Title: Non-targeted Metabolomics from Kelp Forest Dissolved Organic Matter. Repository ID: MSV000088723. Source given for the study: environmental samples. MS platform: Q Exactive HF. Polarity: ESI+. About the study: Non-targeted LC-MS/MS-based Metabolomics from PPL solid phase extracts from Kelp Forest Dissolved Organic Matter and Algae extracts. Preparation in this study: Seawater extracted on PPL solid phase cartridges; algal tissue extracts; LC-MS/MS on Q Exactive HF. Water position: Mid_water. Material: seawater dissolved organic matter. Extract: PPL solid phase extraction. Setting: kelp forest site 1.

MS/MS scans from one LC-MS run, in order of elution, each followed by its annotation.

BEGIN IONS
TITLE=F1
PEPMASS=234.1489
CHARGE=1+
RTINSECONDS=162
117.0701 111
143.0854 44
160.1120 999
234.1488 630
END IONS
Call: Ion formula C14H20NO2+; adduct and structure open. Confidence 1.00.
Assigned peaks: m/z 117.0701 C9H9+ | m/z 143.0854 C11H11+ loss of C3H9NO2 | m/z 160.1120 C11H14N+ loss of C3H6O2 | m/z 234.1488 C14H20NO2+ precursor

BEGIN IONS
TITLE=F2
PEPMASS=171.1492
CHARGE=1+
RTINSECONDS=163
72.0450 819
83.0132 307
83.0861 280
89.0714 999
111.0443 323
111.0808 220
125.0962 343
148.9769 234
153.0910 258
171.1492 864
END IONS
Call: Likely formula C9H18N2O ([M+H]+, ion C9H19N2O+). Confidence 0.94.
Assigned peaks: m/z 72.0450 C3H6NO+ loss of C6H13N | m/z 83.0861 C6H11+ loss of C3H8N2O | m/z 89.0714 C3H9N2O+ loss of C6H10 | m/z 111.0808 C7H11O+ loss of C2H8N2 | m/z 125.0962 C8H13O+ loss of CH6N2 | m/z 171.1492 C9H19N2O+ precursor

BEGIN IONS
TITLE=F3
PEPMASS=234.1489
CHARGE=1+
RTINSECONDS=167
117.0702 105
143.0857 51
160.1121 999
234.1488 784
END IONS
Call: Ion formula C14H20NO2+; adduct and structure open. Confidence 1.00.
Assigned peaks: m/z 117.0702 C9H9+ | m/z 143.0857 C11H11+ loss of C3H9NO2 | m/z 160.1121 C11H14N+ loss of C3H6O2 | m/z 234.1488 C14H20NO2+ precursor

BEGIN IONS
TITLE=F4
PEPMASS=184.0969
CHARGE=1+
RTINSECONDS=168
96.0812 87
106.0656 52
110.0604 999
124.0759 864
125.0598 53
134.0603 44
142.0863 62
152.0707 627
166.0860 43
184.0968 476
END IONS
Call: Ion formula C9H14NO3+; adduct and structure open. Confidence 1.00.
Assigned peaks: m/z 96.0812 C6H10N+ loss of C3H4O3 | m/z 106.0656 C7H8N+ loss of C2H6O3 | m/z 110.0604 C6H8NO+ loss of C3H6O2 | m/z 124.0759 C7H10NO+ loss of C2H4O2 | m/z 125.0598 C7H9O2+ loss of C2H5NO | m/z 134.0603 C8H8NO+ loss of CH6O2 | m/z 142.0863 C7H12NO2+ loss of C2H2O | m/z 152.0707 C8H10NO2+ loss of CH4O | m/z 166.0860 C9H12NO2+ loss of H2O | m/z 184.0968 C9H14NO3+ precursor

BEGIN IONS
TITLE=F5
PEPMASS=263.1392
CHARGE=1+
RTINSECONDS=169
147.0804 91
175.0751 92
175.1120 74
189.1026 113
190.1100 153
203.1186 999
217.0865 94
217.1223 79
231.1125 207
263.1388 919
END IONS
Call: Ion formula C14H19N2O3+; adduct and structure open. Confidence 1.00.
Assigned peaks: m/z 147.0804 C10H11O+ | m/z 175.0751 C11H11O2+ loss of C3H8N2O | m/z 175.1120 C12H15O+ loss of C2H4N2O2 | m/z 189.1026 C11H13N2O+ loss of C3H6O2 | m/z 190.1100 C11H14N2O+• | m/z 203.1186 C12H15N2O+ loss of C2H4O2 | m/z 217.0865 C13H13O3+ loss of CH6N2 | m/z 231.1125 C13H15N2O2+ loss of CH4O | m/z 263.1388 C14H19N2O3+ precursor
